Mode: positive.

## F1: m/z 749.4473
749.4476 100 C48H59F2N2O3+ (precursor)
636.3585 12 C46H46F2+•
637.3627 4
590.3518 2
523.2697 2 C35H35F2NO+•
705.4263 2 C46H55F2N2O2+ (C2H4O lost)
731.4393 1 C48H57F2N2O2+ (H2O lost)
592.3400 1 C40H44F2NO+
638.3678 1
618.3484 1
ID: Formula C48H58F2N2O3 ([M+H]+), rings plus double bonds: 20. No structure assigned. Retention time: 4.3 min.

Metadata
Organism or sample type: Pseudomonas fluorescens
Instrument: impact HD
Study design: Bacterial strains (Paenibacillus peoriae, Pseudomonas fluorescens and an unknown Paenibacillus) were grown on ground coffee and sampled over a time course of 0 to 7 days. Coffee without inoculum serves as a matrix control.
Sample metadata: time: day 7; extract: 50% methanol in water; material: ground coffee culture extract
Project: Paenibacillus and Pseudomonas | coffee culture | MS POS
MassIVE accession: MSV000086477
